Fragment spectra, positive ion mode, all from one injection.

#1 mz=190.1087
strong (>30%): 149.082 [C7H9N4+ (C2H3N lost)] 190.108 [C9H12N5+ (precursor)]
medium (5-30%): 80.050 [C5H6N+] 83.061 [C4H7N2+] 107.061 [C6H7N2+ (C3H5N3 lost)] 108.056 [C5H6N3+ (C4H6N2 lost)] 109.076 [C6H9N2+ (C3H3N3 lost)] 110.071 [C5H8N3+ (C4H4N2 lost)] 111.079 122.071 [C6H8N3+ (C3H4N2 lost)] 124.087 [C6H10N3+ (C3H2N2 lost)] 134.071 [C7H8N3+ (C2H4N2 lost)] 148.087 [C8H10N3+ (CH2N2 lost)] 150.089 150.102 [C8H12N3+ (CN2 lost)] 151.097 [C7H11N4+ (C2HN lost)] 163.097 [C8H11N4+ (HCN lost)] 173.082 [C9H9N4+ (NH3 lost)]
ID: The ion is C9H12N5+. Elutes at 9.7 min.

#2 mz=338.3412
strong (>30%): 338.341 [C22H44NO+ (precursor)]
medium (5-30%): 81.071 [C6H9+] 83.087 [C6H11+] 95.086 [C7H11+] 97.103 [C7H13+] 321.317 [C22H41O+ (NH3 lost)]
weak (<5%): 85.102 [C6H13+] 87.045 97.066 [C6H9O+] 103.076 109.103 [C8H13+] 111.118 [C8H15+] 121.102 [C9H13+] 123.118 [C9H15+] 137.083 173.083 217.109 303.309
ID: The ion is C22H44NO+. Elutes at 9.7 min.

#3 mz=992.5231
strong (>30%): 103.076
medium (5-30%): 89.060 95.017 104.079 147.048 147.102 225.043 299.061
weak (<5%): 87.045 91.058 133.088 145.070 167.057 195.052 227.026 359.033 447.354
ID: No annotation. Elutes at 9.7 min.

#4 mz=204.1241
strong (>30%): 113.964 122.071 [C6H8N3+ (C4H6N2 lost)] 136.089 [C7H10N3+ (C3H4N2 lost)] 149.025 162.105 163.098 [C8H11N4+ (C2H3N lost)] 164.095 187.101 204.124 [C10H14N5+ (precursor)]
medium (5-30%): 95.062 [C5H7N2+] 97.076 [C5H9N2+] 109.076 [C6H9N2+ (C4H5N3 lost)] 110.072 [C5H8N3+ (C5H6N2 lost)] 124.087 [C6H10N3+ (C4H4N2 lost)] 137.084 148.087 [C8H10N3+ (C2H4N2 lost)] 161.084 189.113
ID: The ion is C10H14N5+. Elutes at 9.7 min.

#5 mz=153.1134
strong (>30%): 110.072 [C5H8N3+ (C2H5N lost)] 111.080 111.092 [C6H11N2+ (CH2N2 lost)] 112.087 [C5H10N3+ (C2H3N lost)] 136.087 [C7H10N3+ (NH3 lost)] 153.113 [C7H13N4+ (precursor)]
medium (5-30%): 83.061 [C4H7N2+ (C3H6N2 lost)] 85.077 [C4H9N2+ (C3H4N2 lost)] 95.061 [C5H7N2+ (C2H6N2 lost)] 96.081 [C6H10N+ (CH3N3 lost)] 97.076 [C5H9N2+ (C2H4N2 lost)] 109.076 [C6H9N2+ (CH4N2 lost)] 113.071 113.108 [C6H13N2+ (CN2 lost)] 114.103 [C5H12N3+ (C2HN lost)] 126.103 [C6H12N3+ (HCN lost)] 137.107 138.102
ID: The ion is C7H13N4+. Elutes at 9.7 min.

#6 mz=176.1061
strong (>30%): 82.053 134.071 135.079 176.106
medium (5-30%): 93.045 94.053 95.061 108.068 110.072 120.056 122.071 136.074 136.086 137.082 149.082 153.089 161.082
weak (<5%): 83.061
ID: Unassigned. Elutes at 9.7 min.

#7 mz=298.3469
strong (>30%): 298.346 [C20H44N+ (precursor)]
medium (5-30%): 186.221 [C12H28N+]
weak (<5%): 89.061 97.102 102.128 [C6H16N+] 103.077 123.093 133.087 187.225
ID: The ion is C20H44N+. Likely class: Organonitrogen compounds. Elutes at 9.7 min.

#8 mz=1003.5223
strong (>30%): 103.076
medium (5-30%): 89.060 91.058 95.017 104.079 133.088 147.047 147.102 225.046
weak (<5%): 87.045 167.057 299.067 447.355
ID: Unassigned. Elutes at 9.7 min.

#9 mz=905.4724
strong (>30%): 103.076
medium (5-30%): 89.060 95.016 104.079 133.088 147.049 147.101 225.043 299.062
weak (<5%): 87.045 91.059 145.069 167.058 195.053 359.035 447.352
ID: Unassigned. Elutes at 9.8 min.

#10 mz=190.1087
strong (>30%): 149.082 [C7H9N4+ (C2H3N lost)] 190.108 [C9H12N5+ (precursor)]
medium (5-30%): 80.050 [C5H6N+] 95.061 [C5H7N2+ (C4H5N3 lost)] 107.061 [C6H7N2+ (C3H5N3 lost)] 108.056 [C5H6N3+ (C4H6N2 lost)] 109.076 [C6H9N2+ (C3H3N3 lost)] 110.072 [C5H8N3+ (C4H4N2 lost)] 111.080 122.071 [C6H8N3+ (C3H4N2 lost)] 124.087 [C6H10N3+ (C3H2N2 lost)] 134.071 [C7H8N3+ (C2H4N2 lost)] 148.087 [C8H10N3+ (CH2N2 lost)] 150.089 150.102 [C8H12N3+ (CN2 lost)] 151.097 [C7H11N4+ (C2HN lost)] 163.098 [C8H11N4+ (HCN lost)] 173.082 [C9H9N4+ (NH3 lost)]
ID: The ion is C9H12N5+. Elutes at 9.8 min.

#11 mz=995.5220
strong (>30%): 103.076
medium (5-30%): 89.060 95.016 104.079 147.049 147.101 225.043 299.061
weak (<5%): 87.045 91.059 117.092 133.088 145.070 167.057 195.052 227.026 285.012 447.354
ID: Unassigned. Elutes at 9.8 min.

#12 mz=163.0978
strong (>30%): 81.045 [C4H5N2+ (C4H6N2 lost)] 122.071 [C6H8N3+ (C2H3N lost)] 136.087 [C7H10N3+ (HCN lost)] 163.098 [C8H11N4+ (precursor)]
medium (5-30%): 82.053 83.061 [C4H7N2+ (C4H4N2 lost)] 95.061 [C5H7N2+ (C3H4N2 lost)] 97.076 [C5H9N2+ (C3H2N2 lost)] 98.072 [C4H8N3+ (C4H3N lost)] 107.061 [C6H7N2+ (C2H4N2 lost)] 121.063 121.076 [C7H9N2+ (CH2N2 lost)] 123.067 [C5H7N4+ (C3H4 lost)] 123.079 [C6H9N3+•] 123.092 [C7H11N2+ (CN2 lost)] 124.087 [C6H10N3+ (C2HN lost)] 140.082 148.087
ID: The ion is C8H11N4+. Elutes at 9.8 min.

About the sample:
MS platform: Q Exactive
Study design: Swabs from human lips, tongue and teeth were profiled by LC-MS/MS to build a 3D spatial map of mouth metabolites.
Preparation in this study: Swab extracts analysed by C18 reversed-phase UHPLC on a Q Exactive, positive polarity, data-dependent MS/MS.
Run type: standard
Method: C18 RP-UHPLC, Q Exactive, positive mode
Title: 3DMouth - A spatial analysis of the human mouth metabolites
